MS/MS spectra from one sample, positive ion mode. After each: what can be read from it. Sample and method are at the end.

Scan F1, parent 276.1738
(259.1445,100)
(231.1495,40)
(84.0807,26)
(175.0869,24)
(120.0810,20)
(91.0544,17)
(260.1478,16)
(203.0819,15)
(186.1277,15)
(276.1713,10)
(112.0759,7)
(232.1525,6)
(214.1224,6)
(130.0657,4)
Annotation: Ion formula C15H22N3O2+; adduct and structure open. Class: Carboxylic acids and derivatives. It comes off at 9.2 min.
Possible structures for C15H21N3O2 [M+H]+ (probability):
- 3-(4-aminobutyl)-6-benzylpiperazine-2,5-dione, NCCCCC1NC(=O)C(Cc2ccccc2)NC1=O (17%)
- CC(C)(N)CC1NC(=O)C(Cc2ccccc2)NC1=O (in silico) (3%)
- other (80%)
Peak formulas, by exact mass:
- m/z 84.0807 C5H10N+
- m/z 91.0544 C7H7+
- m/z 112.0759 C6H10NO+
- m/z 120.0810 C8H10N+
- m/z 130.0657 C9H8N+
- m/z 175.0869 C10H11N2O+
- m/z 186.1277 C13H16N+ (C2H6N2O2 lost)
- m/z 203.0819 C11H11N2O2+ (C4H11N lost)
- m/z 214.1224 C14H16NO+ (CH6N2O lost)
- m/z 231.1495 C14H19N2O+ (CH3NO lost)
- m/z 259.1445 C15H19N2O2+ (NH3 lost)
- m/z 276.1713 precursor

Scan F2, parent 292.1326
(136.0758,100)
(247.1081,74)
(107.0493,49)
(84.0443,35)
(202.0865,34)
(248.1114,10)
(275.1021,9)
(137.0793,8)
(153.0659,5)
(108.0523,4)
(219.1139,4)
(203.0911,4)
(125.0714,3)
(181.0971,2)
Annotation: Ion formula C14H18N3O4+; adduct and structure open. Class: Carboxylic acids and derivatives. It comes off at 9.0 min.
Possible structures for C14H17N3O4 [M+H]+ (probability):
- NC(=O)CCC1NC(=O)C(Cc2ccc(O)cc2)NC1=O (in silico) (12%)
- other (88%)
Peak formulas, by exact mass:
- m/z 84.0443 C4H6NO+
- m/z 107.0493 C7H7O+
- m/z 136.0758 C8H10NO+
- m/z 153.0659 C7H9N2O2+
- m/z 202.0865 C12H12NO2+ (C2H6N2O2 lost)
- m/z 219.1139 C12H15N2O2+ (C2H3NO2 lost)
- m/z 247.1081 C13H15N2O3+ (CH3NO lost)
- m/z 275.1021 C14H15N2O4+ (NH3 lost)

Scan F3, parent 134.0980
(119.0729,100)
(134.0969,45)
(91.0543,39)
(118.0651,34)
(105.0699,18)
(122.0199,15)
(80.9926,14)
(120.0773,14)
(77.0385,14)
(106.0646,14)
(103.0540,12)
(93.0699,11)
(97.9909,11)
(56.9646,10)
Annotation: Ion formula C9H12N+; adduct and structure open. It comes off at 9.5 min.
Possible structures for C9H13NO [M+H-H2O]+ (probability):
- Halostachine, CNCC(O)c1ccccc1 (21%)
- other (79%)
Peak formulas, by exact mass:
- m/z 77.0385 C6H5+ (C3H7N lost)
- m/z 91.0543 C7H7+ (C2H5N lost)
- m/z 93.0699 C7H9+ (C2H3N lost)
- m/z 103.0540 C8H7+ (CH5N lost)
- m/z 105.0699 C8H9+ (CH3N lost)
- m/z 106.0646 C7H8N+ (C2H4 lost)
- m/z 118.0651 C8H8N+ (CH4 lost)
- m/z 119.0729 C8H9N+•
- m/z 134.0969 precursor

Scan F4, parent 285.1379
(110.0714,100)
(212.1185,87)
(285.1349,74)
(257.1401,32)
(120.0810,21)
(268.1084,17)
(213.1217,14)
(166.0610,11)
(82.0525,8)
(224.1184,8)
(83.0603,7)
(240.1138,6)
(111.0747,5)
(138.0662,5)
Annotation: Ion formula C15H17N4O2+; adduct and structure open. Class: Carboxylic acids and derivatives. It comes off at 9.8 min.
Possible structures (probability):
- CYCLO(-HIS-PHE), O=C1NC(Cc2cnc[nH]2)C(=O)NC1Cc1ccccc1 as [M+H]+ (49%)
- Phe-his, NC(Cc1ccccc1)C(=O)NC(Cc1cnc[nH]1)C(=O)O as [M+H-H2O]+ (14%)
- other (37%)
Peak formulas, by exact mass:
- m/z 83.0603 C4H7N2+
- m/z 110.0714 C5H8N3+
- m/z 120.0810 C8H10N+
- m/z 138.0662 C6H8N3O+
- m/z 166.0610 C7H8N3O2+
- m/z 212.1185 C13H14N3+ (C2H3NO2 lost)
- m/z 224.1184 C14H14N3+ (CH3NO2 lost)
- m/z 240.1138 C14H14N3O+ (CH3NO lost)
- m/z 257.1401 C14H17N4O+ (CO lost)
- m/z 268.1084 C15H14N3O2+ (NH3 lost)
- m/z 285.1349 precursor

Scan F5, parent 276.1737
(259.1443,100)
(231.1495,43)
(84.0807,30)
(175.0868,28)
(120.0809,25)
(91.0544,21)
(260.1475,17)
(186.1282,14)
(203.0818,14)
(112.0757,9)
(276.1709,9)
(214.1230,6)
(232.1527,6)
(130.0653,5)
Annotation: Ion formula C15H22N3O2+; adduct and structure open. Class: Carboxylic acids and derivatives. It comes off at 9.2 min.
Possible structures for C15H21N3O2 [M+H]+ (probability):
- 3-(4-aminobutyl)-6-benzylpiperazine-2,5-dione, NCCCCC1NC(=O)C(Cc2ccccc2)NC1=O (32%)
- other (68%)
Peak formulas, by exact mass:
- m/z 84.0807 C5H10N+
- m/z 91.0544 C7H7+
- m/z 112.0757 C6H10NO+
- m/z 120.0809 C8H10N+
- m/z 130.0653 C9H8N+
- m/z 175.0868 C10H11N2O+
- m/z 186.1282 C13H16N+ (C2H6N2O2 lost)
- m/z 203.0818 C11H11N2O2+ (C4H11N lost)
- m/z 214.1230 C14H16NO+ (CH6N2O lost)
- m/z 231.1495 C14H19N2O+ (CH3NO lost)
- m/z 259.1443 C15H19N2O2+ (NH3 lost)
- m/z 276.1709 precursor

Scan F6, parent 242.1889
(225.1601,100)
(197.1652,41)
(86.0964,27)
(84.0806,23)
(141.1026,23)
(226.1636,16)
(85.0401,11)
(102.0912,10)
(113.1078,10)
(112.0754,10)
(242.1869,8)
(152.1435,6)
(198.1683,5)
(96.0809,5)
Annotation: C12H24N3O2+; most likely C12H23N3O2 as [M+H]+. No structure assigned. It comes off at 9.5 min.
Possible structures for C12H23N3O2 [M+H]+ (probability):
- 3-(4-aminobutyl)-6-(2-methylpropyl)piperazine-2,5-dione, CC(C)CC1NC(=O)C(CCCCN)NC1=O (23%)
- 3-(4-aminobutyl)-6-[(2S)-butan-2-yl]piperazine-2,5-dione, CCC(C)C1NC(=O)C(CCCCN)NC1=O (in silico) (10%)
- other (67%)
Peak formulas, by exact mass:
- m/z 84.0806 C5H10N+
- m/z 85.0401 C3H5N2O+
- m/z 86.0964 C5H12N+
- m/z 96.0809 C6H10N+
- m/z 102.0912 C5H12NO+
- m/z 112.0754 C6H10NO+
- m/z 113.1078 C6H13N2+
- m/z 141.1026 C7H13N2O+
- m/z 152.1435 C10H18N+ (C2H6N2O2 lost)
- m/z 197.1652 C11H21N2O+ (CH3NO lost)
- m/z 225.1601 C12H21N2O2+ (NH3 lost)
- m/z 242.1869 precursor

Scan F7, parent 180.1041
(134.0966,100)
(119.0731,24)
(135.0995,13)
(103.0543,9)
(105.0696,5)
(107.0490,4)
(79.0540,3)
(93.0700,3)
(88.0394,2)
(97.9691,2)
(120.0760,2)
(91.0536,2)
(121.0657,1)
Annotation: C10H14NO2+; most likely C10H13NO2 as [M+H]+. No structure assigned. It comes off at 9.4 min.
Possible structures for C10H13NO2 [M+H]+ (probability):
- N-Methylphenylalanine, CNC(Cc1ccccc1)C(=O)O (46%)
- other (54%)
Peak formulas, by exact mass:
- m/z 103.0543 C8H7+ (C2H7NO2 lost)
- m/z 105.0696 C8H9+ (C2H5NO2 lost)
- m/z 107.0490 C7H7O+ (C3H7NO lost)
- m/z 119.0731 C8H9N+•
- m/z 134.0966 C9H12N+ (CH2O2 lost)

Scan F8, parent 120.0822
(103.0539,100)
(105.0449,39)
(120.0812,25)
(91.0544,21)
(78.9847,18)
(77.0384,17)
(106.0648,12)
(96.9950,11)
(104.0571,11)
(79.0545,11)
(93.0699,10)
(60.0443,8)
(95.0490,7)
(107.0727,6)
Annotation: Ion formula C8H10N+; adduct and structure open. May be an in-source fragment. It comes off at 9.2 min.
Peak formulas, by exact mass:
- m/z 77.0384 C6H5+ (C2H5N lost)
- m/z 79.0545 C6H7+ (C2H3N lost)
- m/z 91.0544 C7H7+ (CH3N lost)
- m/z 93.0699 C7H9+ (HCN lost)
- m/z 103.0539 C8H7+ (NH3 lost)
- m/z 106.0648 C7H8N+ (CH2 lost)
- m/z 120.0812 precursor

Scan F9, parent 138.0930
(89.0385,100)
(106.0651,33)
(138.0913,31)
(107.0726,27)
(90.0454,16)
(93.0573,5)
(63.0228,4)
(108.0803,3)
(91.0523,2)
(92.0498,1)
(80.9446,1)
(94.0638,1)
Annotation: C8H12NO+; most likely C8H11NO as [M+H]+. No structure assigned. Class: Benzene and substituted derivatives. It comes off at 9.0 min.
Possible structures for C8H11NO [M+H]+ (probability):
- 4-(methoxymethyl)aniline, COCc1ccc(N)cc1 (46%)
- 3-(methoxymethyl)cyclohexa-2,5-dien-1-imine, COCC1=CC(=N)C=CC1 (3%)
- other (51%)
Peak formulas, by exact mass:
- m/z 63.0228 C5H3+ (C3H9NO lost)
- m/z 89.0385 C7H5+ (CH7NO lost)
- m/z 90.0454 C7H6+•
- m/z 106.0651 C7H8N+ (CH4O lost)
- m/z 107.0726 C7H9N+•
- m/z 138.0913 precursor

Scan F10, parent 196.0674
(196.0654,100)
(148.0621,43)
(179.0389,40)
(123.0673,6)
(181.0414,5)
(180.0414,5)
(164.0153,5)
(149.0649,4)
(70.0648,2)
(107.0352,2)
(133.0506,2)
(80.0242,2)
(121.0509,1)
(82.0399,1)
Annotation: C7H10N5S+; most likely C7H9N5S as [M+H]+. No structure assigned. Class: Imidazopyrimidines. It comes off at 10.0 min.
Possible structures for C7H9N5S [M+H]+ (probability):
- 8-methyl-2-methylsulfanyl-7H-purin-6-amine, CSc1nc(N)c2[nH]c(C)nc2n1 (18%)
- 9-methyl-2-methylsulfanylpurin-6-amine, CSc1nc(N)c2ncn(C)c2n1 (7%)
- 8-methyl-6-methylsulfanyl-5H-purin-2-amine, CSC1=NC(N)=NC2=NC(C)=NC21 (4%)
- other (71%)
Peak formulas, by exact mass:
- m/z 70.0648 C4H8N+
- m/z 80.0242 C3H2N3+
- m/z 107.0352 C4H3N4+ (C3H7NS lost)
- m/z 123.0673 C5H7N4+ (C2H3NS lost)
- m/z 133.0506 C6H5N4+ (CH5NS lost)
- m/z 148.0621 C6H6N5+ (CH4S lost)
- m/z 164.0153 C6H4N4S+•
- m/z 179.0389 C7H7N4S+ (NH3 lost)
- m/z 196.0654 precursor

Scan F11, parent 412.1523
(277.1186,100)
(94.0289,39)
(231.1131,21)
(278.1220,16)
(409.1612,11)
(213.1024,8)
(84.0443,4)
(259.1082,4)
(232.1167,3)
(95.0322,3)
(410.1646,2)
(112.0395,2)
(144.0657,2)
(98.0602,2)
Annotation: Unassigned. It comes off at 10.4 min.

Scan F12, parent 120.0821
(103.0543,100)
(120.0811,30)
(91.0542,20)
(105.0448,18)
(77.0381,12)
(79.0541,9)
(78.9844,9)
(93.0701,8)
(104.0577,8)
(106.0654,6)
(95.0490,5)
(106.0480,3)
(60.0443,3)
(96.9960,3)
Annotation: Ion formula C8H10N+; adduct and structure open. May be an in-source fragment. It comes off at 9.2 min.
Peak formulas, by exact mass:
- m/z 77.0381 C6H5+ (C2H5N lost)
- m/z 79.0541 C6H7+ (C2H3N lost)
- m/z 91.0542 C7H7+ (CH3N lost)
- m/z 93.0701 C7H9+ (HCN lost)
- m/z 103.0543 C8H7+ (NH3 lost)
- m/z 106.0654 C7H8N+ (CH2 lost)
- m/z 120.0811 precursor

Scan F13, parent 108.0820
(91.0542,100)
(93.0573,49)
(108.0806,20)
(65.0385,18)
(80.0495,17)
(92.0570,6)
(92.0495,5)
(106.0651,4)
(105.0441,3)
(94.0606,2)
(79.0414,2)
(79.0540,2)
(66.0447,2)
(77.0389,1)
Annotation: C7H10N+; most likely C7H9N as [M+H]+. No structure assigned. Class: Benzene and substituted derivatives. It comes off at 10.0 min.
Possible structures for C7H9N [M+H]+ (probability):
- o-Toluidine, Cc1ccccc1N (17%)
- 4-Methylaniline, Cc1ccc(N)cc1 (13%)
- other (70%)
Peak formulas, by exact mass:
- m/z 65.0385 C5H5+ (C2H5N lost)
- m/z 80.0495 C5H6N+ (C2H4 lost)
- m/z 91.0542 C7H7+ (NH3 lost)
- m/z 92.0495 C6H6N+ (CH4 lost)
- m/z 93.0573 C6H7N+•
- m/z 108.0806 precursor

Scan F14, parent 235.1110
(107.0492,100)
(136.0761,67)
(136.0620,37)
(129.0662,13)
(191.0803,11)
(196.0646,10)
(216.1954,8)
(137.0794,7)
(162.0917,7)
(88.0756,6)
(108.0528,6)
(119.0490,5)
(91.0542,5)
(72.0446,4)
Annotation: C12H15N2O3+; most likely C12H14N2O3 as [M+H]+. No structure assigned. Class: Carboxylic acids and derivatives. It comes off at 10.2 min.
Possible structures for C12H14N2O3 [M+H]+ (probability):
- cyclo(L-Tyr-Ala), CC1NC(=O)C(Cc2ccc(O)cc2)NC1=O (44%)
- other (56%)
Peak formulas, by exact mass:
- m/z 88.0756 C4H10NO+
- m/z 91.0542 C7H7+
- m/z 107.0492 C7H7O+
- m/z 119.0490 C8H7O+
- m/z 129.0662 C5H9N2O2+
- m/z 136.0620 C7H8N2O+•
- m/z 136.0761 C8H10NO+ (C4H5NO2 lost)
- m/z 162.0917 C10H12NO+ (C2H3NO2 lost)
- m/z 191.0803 C10H11N2O2+ (C2H4O lost)

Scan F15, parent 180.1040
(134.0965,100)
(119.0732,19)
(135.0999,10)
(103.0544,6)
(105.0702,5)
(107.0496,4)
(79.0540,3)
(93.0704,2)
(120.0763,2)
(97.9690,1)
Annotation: C10H14NO2+; most likely C10H13NO2 as [M+H]+. No structure assigned. It comes off at 9.4 min.
Possible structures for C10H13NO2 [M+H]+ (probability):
- N-Methylphenylalanine, CNC(Cc1ccccc1)C(=O)O (46%)
- other (54%)
Peak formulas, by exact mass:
- m/z 103.0544 C8H7+ (C2H7NO2 lost)
- m/z 105.0702 C8H9+ (C2H5NO2 lost)
- m/z 107.0496 C7H7O+ (C3H7NO lost)
- m/z 119.0732 C8H9N+•
- m/z 134.0965 C9H12N+ (CH2O2 lost)

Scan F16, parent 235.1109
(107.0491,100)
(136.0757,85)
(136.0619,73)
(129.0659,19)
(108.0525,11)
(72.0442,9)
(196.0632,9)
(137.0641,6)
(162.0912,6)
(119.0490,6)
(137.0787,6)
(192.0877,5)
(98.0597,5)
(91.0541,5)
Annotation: C12H15N2O3+; most likely C12H14N2O3 as [M+H]+. No structure assigned. Class: Carboxylic acids and derivatives. It comes off at 10.1 min.
Possible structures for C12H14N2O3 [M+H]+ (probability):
- cyclo(L-Tyr-Ala), CC1NC(=O)C(Cc2ccc(O)cc2)NC1=O (44%)
- other (56%)
Peak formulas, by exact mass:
- m/z 72.0442 C3H6NO+
- m/z 91.0541 C7H7+
- m/z 98.0597 C5H8NO+
- m/z 107.0491 C7H7O+
- m/z 119.0490 C8H7O+
- m/z 129.0659 C5H9N2O2+
- m/z 136.0757 C8H10NO+ (C4H5NO2 lost)
- m/z 162.0912 C10H12NO+ (C2H3NO2 lost)

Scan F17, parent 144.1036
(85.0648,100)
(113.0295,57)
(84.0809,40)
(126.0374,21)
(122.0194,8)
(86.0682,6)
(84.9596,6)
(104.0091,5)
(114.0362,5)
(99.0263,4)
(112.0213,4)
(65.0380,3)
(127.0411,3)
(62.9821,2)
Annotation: Ion formula C7H14NO2+; adduct and structure open. It comes off at 9.9 min.
Peak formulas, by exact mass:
- m/z 84.0809 C5H10N+ (C2H4O2 lost)
- m/z 85.0648 C5H9O+ (C2H5NO lost)

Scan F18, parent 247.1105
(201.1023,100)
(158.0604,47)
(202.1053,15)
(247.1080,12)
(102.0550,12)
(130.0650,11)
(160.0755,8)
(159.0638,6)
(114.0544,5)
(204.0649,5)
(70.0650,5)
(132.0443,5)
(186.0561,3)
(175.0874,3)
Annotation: C13H15N2O3+; most likely C13H14N2O3 as [M+H]+. No structure assigned. Class: Carboxylic acids and derivatives. It comes off at 10.1 min.
Peak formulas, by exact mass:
- m/z 70.0650 C4H8N+
- m/z 102.0550 C4H8NO2+
- m/z 114.0544 C5H8NO2+
- m/z 130.0650 C9H8N+
- m/z 132.0443 C8H6NO+
- m/z 158.0604 C10H8NO+ (C3H7NO2 lost)
- m/z 160.0755 C10H10NO+ (C3H5NO2 lost)
- m/z 201.1023 C12H13N2O+ (CH2O2 lost)
- m/z 204.0649 C11H10NO3+ (C2H5N lost)
- m/z 247.1080 precursor

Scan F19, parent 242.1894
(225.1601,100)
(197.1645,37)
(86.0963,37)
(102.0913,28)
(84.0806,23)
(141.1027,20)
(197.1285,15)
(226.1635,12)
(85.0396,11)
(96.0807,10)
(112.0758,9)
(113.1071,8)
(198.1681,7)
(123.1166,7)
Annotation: C12H24N3O2+; most likely C12H23N3O2 as [M+H]+. No structure assigned. It comes off at 9.6 min.
Possible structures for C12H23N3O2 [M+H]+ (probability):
- 3-(4-aminobutyl)-6-(2-methylpropyl)piperazine-2,5-dione, CC(C)CC1NC(=O)C(CCCCN)NC1=O (22%)
- 3-(4-aminobutyl)-6-[(2S)-butan-2-yl]piperazine-2,5-dione, CCC(C)C1NC(=O)C(CCCCN)NC1=O (in silico) (10%)
- other (68%)
Peak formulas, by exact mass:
- m/z 84.0806 C5H10N+
- m/z 85.0396 C3H5N2O+
- m/z 86.0963 C5H12N+
- m/z 96.0807 C6H10N+
- m/z 102.0913 C5H12NO+
- m/z 112.0758 C6H10NO+
- m/z 113.1071 C6H13N2+
- m/z 123.1166 C9H15+
- m/z 141.1027 C7H13N2O+
- m/z 197.1285 C10H17N2O2+ (C2H7N lost)
- m/z 197.1645 C11H21N2O+ (CH3NO lost)
- m/z 225.1601 C12H21N2O2+ (NH3 lost)

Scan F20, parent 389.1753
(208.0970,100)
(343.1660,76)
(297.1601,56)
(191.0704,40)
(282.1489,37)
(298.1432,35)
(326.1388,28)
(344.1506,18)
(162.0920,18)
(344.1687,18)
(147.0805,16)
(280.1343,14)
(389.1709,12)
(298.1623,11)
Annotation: C20H25N2O6+; most likely C20H24N2O6 as [M+H]+. No structure assigned. Class: Carboxylic acids and derivatives. It comes off at 9.8 min.
Possible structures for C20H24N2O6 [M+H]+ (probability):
- NC(Cc1ccc(OCCOc2ccc(CC(N)C(=O)O)cc2)cc1)C(=O)O (14%)
- other (86%)
Peak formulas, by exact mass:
- m/z 147.0805 C10H11O+
- m/z 162.0920 C10H12NO+
- m/z 191.0704 C11H11O3+
- m/z 208.0970 C11H14NO3+
- m/z 280.1343 C18H18NO2+
- m/z 282.1489 C18H20NO2+
- m/z 297.1601 C18H21N2O2+ (C2H4O4 lost)
- m/z 298.1432 C18H20NO3+ (C2H5NO3 lost)
- m/z 326.1388 C19H20NO4+ (CH5NO2 lost)
- m/z 343.1660 C19H23N2O4+ (CH2O2 lost)
- m/z 344.1506 C19H22NO5+ (CH3NO lost)
- m/z 389.1709 precursor

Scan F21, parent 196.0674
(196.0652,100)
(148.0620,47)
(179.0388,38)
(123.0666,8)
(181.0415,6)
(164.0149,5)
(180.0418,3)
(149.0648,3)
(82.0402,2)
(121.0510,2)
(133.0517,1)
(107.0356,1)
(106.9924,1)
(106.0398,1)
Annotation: C7H10N5S+; most likely C7H9N5S as [M+H]+. No structure assigned. Class: Imidazopyrimidines. It comes off at 10.1 min.
Possible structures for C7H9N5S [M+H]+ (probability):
- 8-methyl-2-methylsulfanyl-7H-purin-6-amine, CSc1nc(N)c2[nH]c(C)nc2n1 (18%)
- 9-methyl-2-methylsulfanylpurin-6-amine, CSc1nc(N)c2ncn(C)c2n1 (7%)
- 8-methyl-6-methylsulfanyl-5H-purin-2-amine, CSC1=NC(N)=NC2=NC(C)=NC21 (4%)
- other (71%)
Peak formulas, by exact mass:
- m/z 82.0402 C3H4N3+
- m/z 123.0666 C5H7N4+ (C2H3NS lost)
- m/z 148.0620 C6H6N5+ (CH4S lost)
- m/z 164.0149 C6H4N4S+•
- m/z 179.0388 C7H7N4S+ (NH3 lost)
- m/z 196.0652 precursor

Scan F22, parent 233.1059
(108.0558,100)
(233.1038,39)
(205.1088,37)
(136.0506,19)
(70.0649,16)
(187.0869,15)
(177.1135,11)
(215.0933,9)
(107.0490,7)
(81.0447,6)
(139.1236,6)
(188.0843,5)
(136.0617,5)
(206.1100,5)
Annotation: C11H13N4O2+; most likely C11H12N4O2 as [M+H]+. No structure assigned. Class: Carboxylic acids and derivatives. It comes off at 9.6 min.
Possible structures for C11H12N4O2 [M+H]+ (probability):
- O=C1C(=Cc2cnc[nH]2)N=C(O)C2CCCN12 (in silico) (21%)
- other (79%)
Peak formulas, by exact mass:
- m/z 70.0649 C4H8N+
- m/z 81.0447 C4H5N2+
- m/z 107.0490 C7H7O+
- m/z 108.0558 C5H6N3+
- m/z 136.0506 C6H6N3O+ (C5H7NO lost)
- m/z 205.1088 C10H13N4O+ (CO lost)
- m/z 215.0933 C11H11N4O+ (H2O lost)

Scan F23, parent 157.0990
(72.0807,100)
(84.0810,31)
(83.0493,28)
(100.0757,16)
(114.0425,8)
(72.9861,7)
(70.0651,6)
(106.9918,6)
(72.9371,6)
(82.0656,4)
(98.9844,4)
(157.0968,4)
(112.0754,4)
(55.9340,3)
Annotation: C7H13N2O2+; most likely C7H12N2O2 as [M+H]+. No structure assigned. It comes off at 8.9 min.
Possible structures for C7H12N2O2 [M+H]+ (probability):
- CC(C)C1NC(=O)CNC1=O (10%)
- other (90%)
Peak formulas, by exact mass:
- m/z 70.0651 C4H8N+ (C3H5NO2 lost)
- m/z 72.0807 C4H10N+ (C3H3NO2 lost)
- m/z 82.0656 C5H8N+ (C2H5NO2 lost)
- m/z 83.0493 C5H7O+ (C2H6N2O lost)
- m/z 84.0810 C5H10N+ (C2H3NO2 lost)
- m/z 100.0757 C5H10NO+ (C2H3NO lost)
- m/z 112.0754 C6H10NO+ (CH3NO lost)
- m/z 157.0968 precursor

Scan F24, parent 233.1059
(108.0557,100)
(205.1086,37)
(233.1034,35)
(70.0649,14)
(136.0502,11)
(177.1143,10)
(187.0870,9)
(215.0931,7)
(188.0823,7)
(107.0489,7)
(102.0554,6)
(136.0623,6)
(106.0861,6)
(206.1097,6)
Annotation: C11H13N4O2+; most likely C11H12N4O2 as [M+H]+. No structure assigned. Class: Carboxylic acids and derivatives. It comes off at 9.7 min.
Possible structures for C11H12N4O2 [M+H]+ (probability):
- O=C1C(=Cc2cnc[nH]2)N=C(O)C2CCCN12 (in silico) (21%)
- other (79%)
Peak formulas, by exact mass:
- m/z 70.0649 C4H8N+
- m/z 102.0554 C4H8NO2+
- m/z 107.0489 C7H7O+
- m/z 108.0557 C5H6N3+
- m/z 136.0502 C6H6N3O+ (C5H7NO lost)
- m/z 188.0823 C10H10N3O+ (CH3NO lost)
- m/z 205.1086 C10H13N4O+ (CO lost)
- m/z 215.0931 C11H11N4O+ (H2O lost)
- m/z 233.1034 precursor

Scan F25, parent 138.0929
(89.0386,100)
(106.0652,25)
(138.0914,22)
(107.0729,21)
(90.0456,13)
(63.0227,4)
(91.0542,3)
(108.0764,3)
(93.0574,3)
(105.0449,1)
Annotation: C8H12NO+; most likely C8H11NO as [M+H]+. No structure assigned. Class: Benzene and substituted derivatives. It comes off at 9.0 min.
Possible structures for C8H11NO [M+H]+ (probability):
- 4-(methoxymethyl)aniline, COCc1ccc(N)cc1 (46%)
- 3-(methoxymethyl)cyclohexa-2,5-dien-1-imine, COCC1=CC(=N)C=CC1 (3%)
- other (51%)
Peak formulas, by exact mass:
- m/z 89.0386 C7H5+ (CH7NO lost)
- m/z 90.0456 C7H6+•
- m/z 106.0652 C7H8N+ (CH4O lost)
- m/z 107.0729 C7H9N+•
- m/z 138.0914 precursor

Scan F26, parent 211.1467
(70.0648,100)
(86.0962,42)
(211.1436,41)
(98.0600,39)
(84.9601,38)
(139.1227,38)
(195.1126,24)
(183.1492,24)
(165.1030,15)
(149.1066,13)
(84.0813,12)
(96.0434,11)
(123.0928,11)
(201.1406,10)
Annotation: C11H19N2O2+; most likely C11H18N2O2 as [M+H]+. No structure assigned. Class: Carboxylic acids and derivatives. It comes off at 9.7 min.
Possible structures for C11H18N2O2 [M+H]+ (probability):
- Cyclo(proline-leucine), CC(C)CC1NC(=O)C2CCCN2C1=O (39%)
- other (61%)
Peak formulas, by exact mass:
- m/z 70.0648 C4H8N+
- m/z 84.0813 C5H10N+
- m/z 86.0962 C5H12N+
- m/z 96.0434 C5H6NO+
- m/z 98.0600 C5H8NO+
- m/z 123.0928 C7H11N2+ (C4H8O2 lost)
- m/z 139.1227 C8H15N2+ (C3H4O2 lost)
- m/z 149.1066 C9H13N2+ (C2H6O2 lost)
- m/z 165.1030 C9H13N2O+ (C2H6O lost)
- m/z 183.1492 C10H19N2O+ (CO lost)
- m/z 195.1126 C10H15N2O2+ (CH4 lost)
- m/z 211.1436 precursor

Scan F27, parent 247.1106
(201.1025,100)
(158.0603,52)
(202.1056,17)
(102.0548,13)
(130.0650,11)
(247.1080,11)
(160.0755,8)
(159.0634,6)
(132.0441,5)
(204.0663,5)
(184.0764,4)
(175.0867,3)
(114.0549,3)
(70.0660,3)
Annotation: C13H15N2O3+; most likely C13H14N2O3 as [M+H]+. No structure assigned. Class: Carboxylic acids and derivatives. It comes off at 10.1 min.
Possible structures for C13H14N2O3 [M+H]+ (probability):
- CC1NC(C(=O)O)CC12C(=O)Nc1ccccc12 (in silico) (10%)
- CC1NC(C)C2(OC1=O)C(=O)Nc1ccccc12 (in silico) (3%)
- other (87%)
Peak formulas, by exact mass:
- m/z 102.0548 C4H8NO2+
- m/z 130.0650 C9H8N+
- m/z 132.0441 C8H6NO+
- m/z 158.0603 C10H8NO+ (C3H7NO2 lost)
- m/z 160.0755 C10H10NO+ (C3H5NO2 lost)
- m/z 184.0764 C12H10NO+ (CH5NO2 lost)
- m/z 201.1025 C12H13N2O+ (CH2O2 lost)
- m/z 204.0663 C11H10NO3+ (C2H5N lost)
- m/z 247.1080 precursor

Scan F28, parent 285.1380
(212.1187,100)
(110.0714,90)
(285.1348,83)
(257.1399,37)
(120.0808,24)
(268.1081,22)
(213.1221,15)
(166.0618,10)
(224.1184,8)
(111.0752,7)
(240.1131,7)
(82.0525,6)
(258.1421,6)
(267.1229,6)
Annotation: Ion formula C15H17N4O2+; adduct and structure open. Class: Carboxylic acids and derivatives. It comes off at 9.8 min.
Possible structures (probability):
- CYCLO(-HIS-PHE), O=C1NC(Cc2cnc[nH]2)C(=O)NC1Cc1ccccc1 as [M+H]+ (49%)
- Phe-his, NC(Cc1ccccc1)C(=O)NC(Cc1cnc[nH]1)C(=O)O as [M+H-H2O]+ (14%)
- other (37%)
Peak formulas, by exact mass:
- m/z 110.0714 C5H8N3+
- m/z 120.0808 C8H10N+
- m/z 166.0618 C7H8N3O2+
- m/z 212.1187 C13H14N3+ (C2H3NO2 lost)
- m/z 224.1184 C14H14N3+ (CH3NO2 lost)
- m/z 240.1131 C14H14N3O+ (CH3NO lost)
- m/z 257.1399 C14H17N4O+ (CO lost)
- m/z 267.1229 C15H15N4O+ (H2O lost)
- m/z 268.1081 C15H14N3O2+ (NH3 lost)
- m/z 285.1348 precursor

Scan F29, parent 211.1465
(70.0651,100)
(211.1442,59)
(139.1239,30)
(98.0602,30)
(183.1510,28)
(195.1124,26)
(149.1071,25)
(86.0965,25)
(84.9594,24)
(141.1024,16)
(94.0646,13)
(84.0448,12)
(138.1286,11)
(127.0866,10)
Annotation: C11H19N2O2+; most likely C11H18N2O2 as [M+H]+. No structure assigned. Class: Carboxylic acids and derivatives. It comes off at 9.7 min.
Possible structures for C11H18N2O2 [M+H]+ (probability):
- Cyclo(proline-leucine), CC(C)CC1NC(=O)C2CCCN2C1=O (44%)
- CC(C)C1CC(=O)N2CCCC2C(=O)N1 (3%)
- other (53%)
Peak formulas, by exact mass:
- m/z 70.0651 C4H8N+
- m/z 84.0448 C4H6NO+
- m/z 86.0965 C5H12N+
- m/z 94.0646 C6H8N+
- m/z 98.0602 C5H8NO+
- m/z 127.0866 C6H11N2O+ (C5H8O lost)
- m/z 138.1286 C9H16N+ (C2H3NO2 lost)
- m/z 139.1239 C8H15N2+ (C3H4O2 lost)
- m/z 141.1024 C7H13N2O+ (C4H6O lost)
- m/z 149.1071 C9H13N2+ (C2H6O2 lost)
- m/z 195.1124 C10H15N2O2+ (CH4 lost)
- m/z 211.1442 precursor

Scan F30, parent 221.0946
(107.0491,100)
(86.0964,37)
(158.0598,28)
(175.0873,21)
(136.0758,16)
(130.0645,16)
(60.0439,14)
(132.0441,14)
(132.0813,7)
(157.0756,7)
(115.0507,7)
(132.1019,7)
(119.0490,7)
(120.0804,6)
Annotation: C11H13N2O3+; most likely C11H12N2O3 as [M+H]+. No structure assigned. It comes off at 9.5 min.
Possible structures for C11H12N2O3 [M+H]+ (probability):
- Oxindolylalanine, NC(CC1C(=O)Nc2ccccc21)C(=O)O (19%)
- O=C1CNC(=O)C(Cc2ccc(O)cc2)N1 (3%)
- other (78%)
Peak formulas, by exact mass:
- m/z 60.0439 C2H6NO+
- m/z 107.0491 C7H7O+
- m/z 115.0507 C4H7N2O2+
- m/z 119.0490 C8H7O+
- m/z 120.0804 C8H10N+
- m/z 130.0645 C9H8N+ (C2H5NO3 lost)
- m/z 132.0441 C8H6NO+ (C3H7NO2 lost)
- m/z 132.0813 C9H10N+ (C2H3NO3 lost)
- m/z 136.0758 C8H10NO+ (C3H3NO2 lost)
- m/z 157.0756 C10H9N2+ (CH2O2 + H2O lost)
- m/z 158.0598 C10H8NO+ (CH5NO2 lost)
- m/z 175.0873 C10H11N2O+ (CH2O2 lost)

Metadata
Organism or sample type: Nocardia
Instrument: maXis
Preparation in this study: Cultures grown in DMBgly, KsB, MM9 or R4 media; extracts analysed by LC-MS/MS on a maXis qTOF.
Strain: IFM0406
Medium: MM9
Project: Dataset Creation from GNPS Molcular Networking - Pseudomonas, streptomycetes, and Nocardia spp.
